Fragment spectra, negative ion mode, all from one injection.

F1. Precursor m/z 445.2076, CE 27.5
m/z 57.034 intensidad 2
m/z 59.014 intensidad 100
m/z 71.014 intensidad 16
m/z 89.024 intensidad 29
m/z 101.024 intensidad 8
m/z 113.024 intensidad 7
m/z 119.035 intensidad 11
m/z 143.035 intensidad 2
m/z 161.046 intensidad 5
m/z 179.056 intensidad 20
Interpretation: Likely formula C21H34O10 ([M-H]-, ion C21H33O10-).
Candidates, with the chance of each: CC(C=CC1(O)C(C)(C)CC(OC2OC(CO)C(O)C(O)C2O)CC1(C)O)=CC(=O)O as [M-H]-, p=0.05; CC(=O)C=CC=C1C(C)(C)CC(OC2OC(CO)C(O)C(O)C2O)CC1(C)O as [M+HCOO]-, p=0.04; CC(=CCC(COC1OC(CO)C(O)C(O)C1O)C(C)C(=O)O)CC1CC(C)C(=O)O1 as [M-H]-, p=0.03; not listed, p=0.88
Peak assignments: 59.014 C2H3O2-; 71.014 C3H3O2-; 89.024 C3H5O3-; 101.024 C4H5O3-; 113.024 C5H5O3-; 119.035 C4H7O4-; 161.046 C6H9O5-; 179.056 C6H11O6-

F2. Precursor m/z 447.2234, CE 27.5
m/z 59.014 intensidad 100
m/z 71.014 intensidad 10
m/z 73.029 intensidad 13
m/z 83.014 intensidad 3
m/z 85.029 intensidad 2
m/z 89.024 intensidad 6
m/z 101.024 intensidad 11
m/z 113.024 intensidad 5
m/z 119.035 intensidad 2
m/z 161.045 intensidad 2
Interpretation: The ion is C21H35O10-.
Peak assignments: 59.014 C2H3O2-; 71.014 C3H3O2-; 73.029 C3H5O2-; 89.024 C3H5O3-; 101.024 C4H5O3-; 113.024 C5H5O3-

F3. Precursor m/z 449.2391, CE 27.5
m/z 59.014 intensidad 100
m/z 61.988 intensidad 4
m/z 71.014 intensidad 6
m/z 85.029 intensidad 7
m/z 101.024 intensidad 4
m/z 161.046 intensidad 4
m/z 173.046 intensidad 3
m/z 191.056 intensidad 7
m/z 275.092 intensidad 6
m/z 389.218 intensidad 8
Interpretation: The ion is C21H37O10-.
Candidates for C19H34O8 [M+CH3COO]-, with the chance of each: 7-Megastigmene-3,6,9-triol 9-glucoside, CC(C=CC1(O)C(C)CC(O)CC1(C)C)OC1OC(CO)C(O)C(O)C1O, p=0.09; Rehmaionoside B, CC(O)C=CC1(O)C(C)(C)CCCC1(C)OC1OC(CO)C(O)C(O)C1O, p=0.04; not listed, p=0.87
Peak assignments: 59.014 C2H3O2-; 71.014 C3H3O2-; 85.029 C4H5O2-; 191.056 C7H11O6-; 389.218 C19H33O8- (loss of C2H4O2)

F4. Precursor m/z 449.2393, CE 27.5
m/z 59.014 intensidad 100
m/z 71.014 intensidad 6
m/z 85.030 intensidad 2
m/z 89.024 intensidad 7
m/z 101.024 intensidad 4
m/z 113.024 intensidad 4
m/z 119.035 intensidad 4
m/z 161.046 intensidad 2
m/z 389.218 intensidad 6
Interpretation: The ion is C21H37O10-.
Candidates for C19H34O8 [M+CH3COO]-, with the chance of each: 7-Megastigmene-3,6,9-triol 9-glucoside, CC(C=CC1(O)C(C)CC(O)CC1(C)C)OC1OC(CO)C(O)C(O)C1O, p=0.09; Rehmaionoside B, CC(O)C=CC1(O)C(C)(C)CCCC1(C)OC1OC(CO)C(O)C(O)C1O, p=0.04; not listed, p=0.87
Peak assignments: 59.014 C2H3O2-; 71.014 C3H3O2-; 89.024 C3H5O3-; 101.024 C4H5O3-; 389.218 C19H33O8- (loss of C2H4O2)

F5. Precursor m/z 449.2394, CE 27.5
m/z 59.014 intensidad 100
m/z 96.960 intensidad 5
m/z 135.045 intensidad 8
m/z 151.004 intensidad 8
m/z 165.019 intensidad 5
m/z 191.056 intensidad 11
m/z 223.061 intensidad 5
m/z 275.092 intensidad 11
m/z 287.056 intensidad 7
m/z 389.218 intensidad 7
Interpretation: Likely formula C19H34O8 ([M+CH3COO]-, ion C21H37O10-).
Peak assignments: 59.014 C2H3O2-; 135.045 C8H7O2-; 165.019 C8H5O4-; 191.056 C7H11O6-; 223.061 C11H11O5-; 389.218 C19H33O8- (loss of C2H4O2)

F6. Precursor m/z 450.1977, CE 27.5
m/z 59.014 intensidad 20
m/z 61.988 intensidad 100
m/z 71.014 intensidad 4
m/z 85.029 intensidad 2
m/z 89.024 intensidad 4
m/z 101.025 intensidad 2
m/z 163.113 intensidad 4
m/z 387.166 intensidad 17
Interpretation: The ion is best explained as C19H32NO11-.
Peak assignments: 59.014 C2H3O2-; 89.024 C3H5O3-; 163.113 C11H15O-; 387.166 C18H27O9- (loss of CH5NO2)

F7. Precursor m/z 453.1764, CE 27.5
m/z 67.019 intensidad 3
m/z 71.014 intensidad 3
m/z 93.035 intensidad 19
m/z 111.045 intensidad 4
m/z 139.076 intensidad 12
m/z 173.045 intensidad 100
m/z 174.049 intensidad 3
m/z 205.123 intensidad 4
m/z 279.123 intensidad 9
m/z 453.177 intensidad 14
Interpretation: Likely formula C22H30O10 ([M-H]-, ion C22H29O10-). Class: Organooxygen compounds.
Peak assignments: 93.035 C6H5O-; 111.045 C6H7O2-; 139.076 C8H11O2-; 173.045 C7H9O5-; 205.123 C13H17O2-; 279.123 C15H19O5- (loss of C7H10O5); 453.177 C22H29O10- precursor

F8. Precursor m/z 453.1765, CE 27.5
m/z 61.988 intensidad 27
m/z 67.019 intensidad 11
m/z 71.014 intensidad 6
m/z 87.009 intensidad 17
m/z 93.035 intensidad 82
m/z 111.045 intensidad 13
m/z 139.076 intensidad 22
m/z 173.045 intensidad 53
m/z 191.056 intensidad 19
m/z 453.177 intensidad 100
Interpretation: The ion is C22H29O10-.
Peak assignments: 67.019 C4H3O-; 71.014 C3H3O2-; 87.009 C3H3O3-; 93.035 C6H5O-; 111.045 C6H7O2-; 139.076 C8H11O2-; 173.045 C7H9O5-; 191.056 C7H11O6-; 453.177 C22H29O10- precursor

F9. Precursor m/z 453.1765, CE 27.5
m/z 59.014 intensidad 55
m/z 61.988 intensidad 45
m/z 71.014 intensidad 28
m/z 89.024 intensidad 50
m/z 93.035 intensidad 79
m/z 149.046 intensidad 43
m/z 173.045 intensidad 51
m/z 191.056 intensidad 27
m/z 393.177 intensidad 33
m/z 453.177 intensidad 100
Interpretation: The ion is C22H29O10-.
Peak assignments: 59.014 C2H3O2-; 71.014 C3H3O2-; 89.024 C3H5O3-; 93.035 C6H5O-; 149.046 C5H9O5-; 173.045 C7H9O5-; 191.056 C7H11O6-; 453.177 C22H29O10- precursor

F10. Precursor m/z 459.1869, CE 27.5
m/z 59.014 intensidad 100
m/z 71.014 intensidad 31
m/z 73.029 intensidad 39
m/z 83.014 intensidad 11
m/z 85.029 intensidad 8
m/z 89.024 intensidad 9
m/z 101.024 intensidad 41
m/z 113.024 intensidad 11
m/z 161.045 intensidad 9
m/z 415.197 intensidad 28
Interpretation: Likely formula C21H32O11 ([M-H]-, ion C21H31O11-).
Peak assignments: 59.014 C2H3O2-; 71.014 C3H3O2-; 73.029 C3H5O2-; 83.014 C4H3O2-; 85.029 C4H5O2-; 89.024 C3H5O3-; 101.024 C4H5O3-; 113.024 C5H5O3-; 161.045 C6H9O5-; 415.197 C20H31O9- (loss of CO2)

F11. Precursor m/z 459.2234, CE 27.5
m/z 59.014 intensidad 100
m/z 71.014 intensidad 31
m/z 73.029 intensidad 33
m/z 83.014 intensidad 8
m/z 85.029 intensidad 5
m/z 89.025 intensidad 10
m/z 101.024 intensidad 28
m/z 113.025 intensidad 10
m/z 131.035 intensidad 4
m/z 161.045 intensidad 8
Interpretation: Likely formula C22H36O10 ([M-H]-, ion C22H35O10-).
Peak assignments: 59.014 C2H3O2-; 71.014 C3H3O2-; 73.029 C3H5O2-; 83.014 C4H3O2-; 85.029 C4H5O2-; 89.025 C3H5O3-; 101.024 C4H5O3-; 113.025 C5H5O3-; 161.045 C6H9O5-

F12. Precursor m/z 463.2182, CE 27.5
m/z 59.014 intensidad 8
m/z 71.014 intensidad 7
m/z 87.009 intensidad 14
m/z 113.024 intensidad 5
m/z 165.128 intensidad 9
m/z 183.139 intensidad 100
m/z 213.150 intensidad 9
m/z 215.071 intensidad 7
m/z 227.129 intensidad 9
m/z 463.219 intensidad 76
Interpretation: Likely formula C21H36O11 ([M-H]-, ion C21H35O11-).
Peak assignments: 59.014 C2H3O2-; 71.014 C3H3O2-; 87.009 C3H3O3-; 113.024 C5H5O3-; 165.128 C11H17O-; 183.139 C11H19O2-; 213.150 C12H21O3-; 215.071 C13H11O3-; 227.129 C12H19O4-; 463.219 C21H35O11- precursor

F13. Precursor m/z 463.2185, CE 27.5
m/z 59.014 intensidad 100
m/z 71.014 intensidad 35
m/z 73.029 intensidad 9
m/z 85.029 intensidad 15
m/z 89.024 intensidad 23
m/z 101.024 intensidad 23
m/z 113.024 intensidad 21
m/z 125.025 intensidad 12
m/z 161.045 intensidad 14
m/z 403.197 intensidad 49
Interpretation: The ion is C21H35O11-.
Peak assignments: 59.014 C2H3O2-; 71.014 C3H3O2-; 73.029 C3H5O2-; 85.029 C4H5O2-; 89.024 C3H5O3-; 101.024 C4H5O3-; 113.024 C5H5O3-; 125.025 C6H5O3-; 161.045 C6H9O5-; 403.197 C19H31O9- (loss of C2H4O2)

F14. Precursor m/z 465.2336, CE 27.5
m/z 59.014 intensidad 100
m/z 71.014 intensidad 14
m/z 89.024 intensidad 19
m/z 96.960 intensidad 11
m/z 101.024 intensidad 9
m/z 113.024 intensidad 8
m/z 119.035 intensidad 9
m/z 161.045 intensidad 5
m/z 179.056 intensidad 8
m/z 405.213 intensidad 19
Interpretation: The ion is C21H37O11-.
Peak assignments: 59.014 C2H3O2-; 71.014 C3H3O2-; 89.024 C3H5O3-; 101.024 C4H5O3-; 113.024 C5H5O3-; 119.035 C4H7O4-; 161.045 C6H9O5-; 179.056 C6H11O6-; 405.213 C19H33O9- (loss of C2H4O2)

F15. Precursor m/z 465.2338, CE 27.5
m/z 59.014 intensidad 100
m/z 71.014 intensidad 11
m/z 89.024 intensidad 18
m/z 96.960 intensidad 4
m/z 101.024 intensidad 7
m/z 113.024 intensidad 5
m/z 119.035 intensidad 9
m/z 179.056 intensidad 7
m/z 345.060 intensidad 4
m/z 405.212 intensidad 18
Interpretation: The ion is C21H37O11-.
Peak assignments: 59.014 C2H3O2-; 71.014 C3H3O2-; 89.024 C3H5O3-; 101.024 C4H5O3-; 113.024 C5H5O3-; 119.035 C4H7O4-; 179.056 C6H11O6-; 405.212 C19H33O9- (loss of C2H4O2)

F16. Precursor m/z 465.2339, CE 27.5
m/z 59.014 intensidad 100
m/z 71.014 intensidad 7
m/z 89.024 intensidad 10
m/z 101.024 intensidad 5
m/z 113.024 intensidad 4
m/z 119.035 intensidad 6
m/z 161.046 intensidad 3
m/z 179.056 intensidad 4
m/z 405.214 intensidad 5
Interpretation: The ion is C21H37O11-.
Peak assignments: 59.014 C2H3O2-; 71.014 C3H3O2-; 89.024 C3H5O3-; 101.024 C4H5O3-; 113.024 C5H5O3-; 119.035 C4H7O4-; 179.056 C6H11O6-; 405.214 C19H33O9- (loss of C2H4O2)

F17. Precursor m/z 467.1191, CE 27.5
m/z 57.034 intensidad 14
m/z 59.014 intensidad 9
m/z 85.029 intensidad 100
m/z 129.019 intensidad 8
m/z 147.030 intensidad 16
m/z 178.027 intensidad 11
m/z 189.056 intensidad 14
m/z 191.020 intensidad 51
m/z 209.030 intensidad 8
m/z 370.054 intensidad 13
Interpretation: Likely formula C21H24O12 ([M-H]-, ion C21H23O12-).
Peak assignments: 57.034 C3H5O-; 59.014 C2H3O2-; 85.029 C4H5O2-; 129.019 C5H5O4-; 147.030 C5H7O5-; 178.027 C9H6O4-•; 189.056 C11H9O3-; 191.020 C6H7O7-; 370.054 C15H14O11-•

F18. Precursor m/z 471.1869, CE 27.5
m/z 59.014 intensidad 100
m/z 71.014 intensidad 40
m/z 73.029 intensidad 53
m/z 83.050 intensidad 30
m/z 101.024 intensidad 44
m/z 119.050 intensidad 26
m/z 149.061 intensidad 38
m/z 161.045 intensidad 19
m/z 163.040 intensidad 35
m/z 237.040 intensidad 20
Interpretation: Likely formula C22H32O11 ([M-H]-, ion C22H31O11-).
Peak assignments: 59.014 C2H3O2-; 71.014 C3H3O2-; 73.029 C3H5O2-; 83.050 C5H7O-; 101.024 C4H5O3-; 119.050 C8H7O-; 149.061 C9H9O2-; 161.045 C6H9O5-; 163.040 C9H7O3-; 237.040 C11H9O6-

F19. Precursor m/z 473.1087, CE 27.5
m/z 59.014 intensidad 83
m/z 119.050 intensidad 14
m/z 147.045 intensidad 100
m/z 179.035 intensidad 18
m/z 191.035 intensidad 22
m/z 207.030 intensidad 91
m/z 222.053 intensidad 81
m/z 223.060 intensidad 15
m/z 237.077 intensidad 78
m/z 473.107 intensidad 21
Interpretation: Likely formula C23H22O11 ([M-H]-, ion C23H21O11-).
Peak assignments: 59.014 C2H3O2-; 119.050 C8H7O-; 147.045 C9H7O2-; 179.035 C9H7O4-; 191.035 C10H7O4-; 207.030 C10H7O5-; 222.053 C11H10O5-•; 237.077 C12H13O5-; 473.107 C23H21O11- precursor

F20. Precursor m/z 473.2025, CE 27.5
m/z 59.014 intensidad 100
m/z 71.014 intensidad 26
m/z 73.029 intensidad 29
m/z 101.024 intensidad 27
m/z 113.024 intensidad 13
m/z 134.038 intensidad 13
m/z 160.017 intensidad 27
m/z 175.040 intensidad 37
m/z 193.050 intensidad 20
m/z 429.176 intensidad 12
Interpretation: The ion is C22H33O11-.
Peak assignments: 59.014 C2H3O2-; 71.014 C3H3O2-; 73.029 C3H5O2-; 101.024 C4H5O3-; 113.024 C5H5O3-; 134.038 C8H6O2-•; 175.040 C10H7O3-; 193.050 C10H9O4-; 429.176 C20H29O10- (loss of C2H4O)

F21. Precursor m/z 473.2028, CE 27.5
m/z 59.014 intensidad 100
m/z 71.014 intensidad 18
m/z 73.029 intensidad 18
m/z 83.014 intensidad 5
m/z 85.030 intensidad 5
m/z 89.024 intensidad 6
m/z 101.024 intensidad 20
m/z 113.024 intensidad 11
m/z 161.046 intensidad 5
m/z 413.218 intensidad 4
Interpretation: The ion is C22H33O11-.
Peak assignments: 59.014 C2H3O2-; 71.014 C3H3O2-; 73.029 C3H5O2-; 83.014 C4H3O2-; 85.030 C4H5O2-; 89.024 C3H5O3-; 101.024 C4H5O3-; 113.024 C5H5O3-; 161.046 C6H9O5-

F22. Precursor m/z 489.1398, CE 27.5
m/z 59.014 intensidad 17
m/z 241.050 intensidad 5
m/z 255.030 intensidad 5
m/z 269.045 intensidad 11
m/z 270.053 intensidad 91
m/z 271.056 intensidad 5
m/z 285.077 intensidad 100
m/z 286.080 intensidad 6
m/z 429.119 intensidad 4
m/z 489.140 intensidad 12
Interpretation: Likely formula C24H26O11 ([M-H]-, ion C24H25O11-).
Peak assignments: 59.014 C2H3O2-; 241.050 C14H9O4-; 269.045 C15H9O5-; 270.053 C15H10O5-•; 285.077 C16H13O5-; 489.140 C24H25O11- precursor

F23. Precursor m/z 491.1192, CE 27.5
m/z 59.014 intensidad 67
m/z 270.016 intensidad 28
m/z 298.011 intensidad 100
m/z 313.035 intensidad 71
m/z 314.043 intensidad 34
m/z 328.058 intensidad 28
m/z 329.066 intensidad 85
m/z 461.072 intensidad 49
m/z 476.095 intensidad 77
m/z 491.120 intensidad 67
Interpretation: Likely formula C23H24O12 ([M-H]-, ion C23H23O12-).
Peak assignments: 59.014 C2H3O2-; 313.035 C16H9O7- (loss of C7H14O5); 314.043 C16H10O7-•; 328.058 C17H12O7-•; 329.066 C17H13O7- (loss of C6H10O5); 461.072 C21H17O12- (loss of C2H6); 476.095 C22H20O12-•; 491.120 C23H23O12- precursor

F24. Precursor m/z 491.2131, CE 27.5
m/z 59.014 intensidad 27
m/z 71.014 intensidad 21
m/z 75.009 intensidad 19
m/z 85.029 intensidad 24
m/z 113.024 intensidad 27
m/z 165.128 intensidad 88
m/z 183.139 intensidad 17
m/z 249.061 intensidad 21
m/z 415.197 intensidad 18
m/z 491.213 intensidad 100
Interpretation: The ion is C22H35O12-.
Peak assignments: 59.014 C2H3O2-; 71.014 C3H3O2-; 75.009 C2H3O3-; 85.029 C4H5O2-; 113.024 C5H5O3-; 165.128 C11H17O-; 183.139 C11H19O2-; 415.197 C20H31O9- (loss of C2H4O3); 491.213 C22H35O12- precursor

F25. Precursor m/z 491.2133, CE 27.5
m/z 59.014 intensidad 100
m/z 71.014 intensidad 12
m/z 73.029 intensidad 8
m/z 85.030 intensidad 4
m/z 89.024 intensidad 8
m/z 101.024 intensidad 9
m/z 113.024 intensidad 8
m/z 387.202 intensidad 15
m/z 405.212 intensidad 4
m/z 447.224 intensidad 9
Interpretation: Likely formula C22H36O12 ([M-H]-, ion C22H35O12-).
Peak assignments: 59.014 C2H3O2-; 71.014 C3H3O2-; 73.029 C3H5O2-; 85.030 C4H5O2-; 89.024 C3H5O3-; 101.024 C4H5O3-; 113.024 C5H5O3-; 387.202 C19H31O8- (loss of C3H4O4); 447.224 C21H35O10- (loss of CO2)

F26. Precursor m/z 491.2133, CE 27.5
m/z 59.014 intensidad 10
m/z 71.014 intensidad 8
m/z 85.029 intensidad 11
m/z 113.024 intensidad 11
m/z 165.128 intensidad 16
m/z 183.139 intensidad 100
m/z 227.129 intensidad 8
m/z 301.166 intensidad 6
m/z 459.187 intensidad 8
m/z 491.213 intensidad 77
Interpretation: The ion is C22H35O12-.
Peak assignments: 59.014 C2H3O2-; 71.014 C3H3O2-; 85.029 C4H5O2-; 113.024 C5H5O3-; 165.128 C11H17O-; 183.139 C11H19O2-; 227.129 C12H19O4-; 301.166 C15H25O6- (loss of C7H10O6); 459.187 C21H31O11- (loss of CH4O); 491.213 C22H35O12- precursor

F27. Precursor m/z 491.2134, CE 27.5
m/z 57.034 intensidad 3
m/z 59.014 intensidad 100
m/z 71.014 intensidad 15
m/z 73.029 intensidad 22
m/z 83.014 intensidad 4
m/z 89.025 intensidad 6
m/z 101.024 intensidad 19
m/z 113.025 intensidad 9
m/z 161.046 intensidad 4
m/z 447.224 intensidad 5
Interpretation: Likely formula C22H36O12 ([M-H]-, ion C22H35O12-). Class: Prenol lipids.
Peak assignments: 59.014 C2H3O2-; 71.014 C3H3O2-; 73.029 C3H5O2-; 89.025 C3H5O3-; 101.024 C4H5O3-; 113.025 C5H5O3-; 447.224 C21H35O10- (loss of CO2)

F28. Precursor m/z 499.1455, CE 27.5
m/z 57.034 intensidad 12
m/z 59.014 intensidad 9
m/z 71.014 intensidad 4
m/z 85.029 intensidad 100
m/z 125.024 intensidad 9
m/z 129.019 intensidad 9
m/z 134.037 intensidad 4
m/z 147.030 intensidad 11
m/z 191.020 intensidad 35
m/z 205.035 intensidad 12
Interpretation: Likely formula C22H28O13 ([M-H]-, ion C22H27O13-).
Peak assignments: 57.034 C3H5O-; 59.014 C2H3O2-; 71.014 C3H3O2-; 85.029 C4H5O2-; 125.024 C6H5O3-; 129.019 C5H5O4-; 147.030 C5H7O5-; 191.020 C6H7O7-; 205.035 C7H9O7-

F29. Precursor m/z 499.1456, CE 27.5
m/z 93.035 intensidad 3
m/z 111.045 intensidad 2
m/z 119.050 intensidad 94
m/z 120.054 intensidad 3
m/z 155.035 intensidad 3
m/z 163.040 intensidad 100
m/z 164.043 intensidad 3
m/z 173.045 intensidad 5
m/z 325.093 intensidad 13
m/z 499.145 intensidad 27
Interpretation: Likely formula C22H28O13 ([M-H]-, ion C22H27O13-).
Peak assignments: 119.050 C8H7O-; 163.040 C9H7O3-; 173.045 C7H9O5-; 325.093 C15H17O8- (loss of C7H10O5); 499.145 C22H27O13- precursor

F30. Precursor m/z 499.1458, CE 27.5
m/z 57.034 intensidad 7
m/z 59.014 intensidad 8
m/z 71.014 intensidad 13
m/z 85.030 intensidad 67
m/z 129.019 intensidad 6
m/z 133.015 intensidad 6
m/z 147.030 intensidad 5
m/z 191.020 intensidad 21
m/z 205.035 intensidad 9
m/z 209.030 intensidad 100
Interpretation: Likely formula C22H28O13 ([M-H]-, ion C22H27O13-).
Peak assignments: 57.034 C3H5O-; 59.014 C2H3O2-; 71.014 C3H3O2-; 85.030 C4H5O2-; 129.019 C5H5O4-; 133.015 C4H5O5-; 147.030 C5H7O5-; 191.020 C6H7O7-; 205.035 C7H9O7-; 209.030 C6H9O8-

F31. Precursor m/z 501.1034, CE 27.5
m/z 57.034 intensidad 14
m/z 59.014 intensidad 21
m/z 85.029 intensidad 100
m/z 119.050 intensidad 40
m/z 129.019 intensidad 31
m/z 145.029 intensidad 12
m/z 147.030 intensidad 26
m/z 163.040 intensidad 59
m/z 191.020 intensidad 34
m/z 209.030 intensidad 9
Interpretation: Likely formula C24H22O12 ([M-H]-, ion C24H21O12-). Class: Organooxygen compounds.
Peak assignments: 57.034 C3H5O-; 59.014 C2H3O2-; 85.029 C4H5O2-; 119.050 C8H7O-; 129.019 C5H5O4-; 145.029 C9H5O2-; 147.030 C5H7O5-; 163.040 C9H7O3-; 191.020 C6H7O7-; 209.030 C6H9O8-

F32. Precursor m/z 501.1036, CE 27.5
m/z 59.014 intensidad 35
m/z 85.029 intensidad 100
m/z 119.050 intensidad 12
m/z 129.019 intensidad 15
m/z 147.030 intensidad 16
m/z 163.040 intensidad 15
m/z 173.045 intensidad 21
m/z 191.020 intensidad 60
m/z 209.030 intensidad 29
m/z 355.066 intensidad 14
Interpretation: Likely formula C24H22O12 ([M-H]-, ion C24H21O12-).
Peak assignments: 59.014 C2H3O2-; 85.029 C4H5O2-; 119.050 C8H7O-; 129.019 C5H5O4-; 147.030 C5H7O5-; 163.040 C9H7O3-; 173.045 C7H9O5-; 191.020 C6H7O7-; 209.030 C6H9O8-

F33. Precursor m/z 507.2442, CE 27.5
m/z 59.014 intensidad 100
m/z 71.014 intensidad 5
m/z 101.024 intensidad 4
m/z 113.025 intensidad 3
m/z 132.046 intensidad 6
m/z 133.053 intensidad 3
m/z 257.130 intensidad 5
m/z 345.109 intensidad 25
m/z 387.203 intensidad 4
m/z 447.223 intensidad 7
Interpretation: The ion is C23H39O12-.
Peak assignments: 59.014 C2H3O2-; 71.014 C3H3O2-; 101.024 C4H5O3-; 387.203 C19H31O8- (loss of C4H8O4); 447.223 C21H35O10- (loss of C2H4O2)

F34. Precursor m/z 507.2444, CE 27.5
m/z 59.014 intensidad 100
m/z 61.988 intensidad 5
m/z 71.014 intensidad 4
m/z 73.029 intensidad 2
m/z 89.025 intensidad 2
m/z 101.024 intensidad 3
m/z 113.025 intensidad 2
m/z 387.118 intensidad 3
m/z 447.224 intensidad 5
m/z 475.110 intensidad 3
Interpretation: The ion is C23H39O12-.
Peak assignments: 59.014 C2H3O2-; 447.224 C21H35O10- (loss of C2H4O2)

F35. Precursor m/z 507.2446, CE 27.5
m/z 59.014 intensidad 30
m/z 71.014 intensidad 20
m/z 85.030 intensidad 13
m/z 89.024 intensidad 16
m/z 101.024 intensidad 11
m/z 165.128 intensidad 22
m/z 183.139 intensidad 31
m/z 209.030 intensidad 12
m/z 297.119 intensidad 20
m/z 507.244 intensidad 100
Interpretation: The ion is C23H39O12-.
Peak assignments: 59.014 C2H3O2-; 71.014 C3H3O2-; 85.030 C4H5O2-; 89.024 C3H5O3-; 101.024 C4H5O3-; 165.128 C11H17O-; 183.139 C11H19O2-; 209.030 C6H9O8-; 297.119 C11H21O9-; 507.244 C23H39O12- precursor

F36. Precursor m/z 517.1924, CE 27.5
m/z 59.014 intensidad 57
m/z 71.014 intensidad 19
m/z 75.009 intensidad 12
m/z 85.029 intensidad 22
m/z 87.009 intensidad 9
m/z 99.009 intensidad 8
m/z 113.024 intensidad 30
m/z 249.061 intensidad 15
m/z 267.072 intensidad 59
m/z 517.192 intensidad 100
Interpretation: The ion is C23H33O13-.
Peak assignments: 59.014 C2H3O2-; 71.014 C3H3O2-; 75.009 C2H3O3-; 85.029 C4H5O2-; 87.009 C3H3O3-; 99.009 C4H3O3-; 113.024 C5H5O3-; 249.061 C9H13O8-; 267.072 C9H15O9-; 517.192 C23H33O13- precursor

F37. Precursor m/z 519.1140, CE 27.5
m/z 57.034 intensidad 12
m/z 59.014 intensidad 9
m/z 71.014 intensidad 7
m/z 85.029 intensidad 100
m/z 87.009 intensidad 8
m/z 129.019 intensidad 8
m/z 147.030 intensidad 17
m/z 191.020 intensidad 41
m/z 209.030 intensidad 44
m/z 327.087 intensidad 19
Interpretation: Likely formula C24H24O13 ([M-H]-, ion C24H23O13-).
Candidates for C24H24O13 [M-H]-, with the chance of each: O=C(O)C(O)C(O)C(O)C(OC(=O)C1C(c2ccc(O)cc2)C(C(=O)O)C1c1ccc(O)cc1)C(=O)O (in silico), p=0.12; not listed, p=0.88
Peak assignments: 57.034 C3H5O-; 59.014 C2H3O2-; 71.014 C3H3O2-; 85.029 C4H5O2-; 87.009 C3H3O3-; 129.019 C5H5O4-; 147.030 C5H7O5-; 191.020 C6H7O7-; 209.030 C6H9O8-; 327.087 C18H15O6- (loss of C6H8O7)

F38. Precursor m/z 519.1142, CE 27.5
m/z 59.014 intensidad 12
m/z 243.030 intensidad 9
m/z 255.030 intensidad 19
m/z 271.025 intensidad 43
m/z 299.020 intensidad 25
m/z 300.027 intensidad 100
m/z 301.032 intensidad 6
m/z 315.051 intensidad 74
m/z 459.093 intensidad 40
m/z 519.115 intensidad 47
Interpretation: The ion is C24H23O13-.
Peak assignments: 59.014 C2H3O2-; 243.030 C13H7O5-; 300.027 C15H8O7-•; 315.051 C16H11O7-; 459.093 C22H19O11- (loss of C2H4O2); 519.115 C24H23O13- precursor
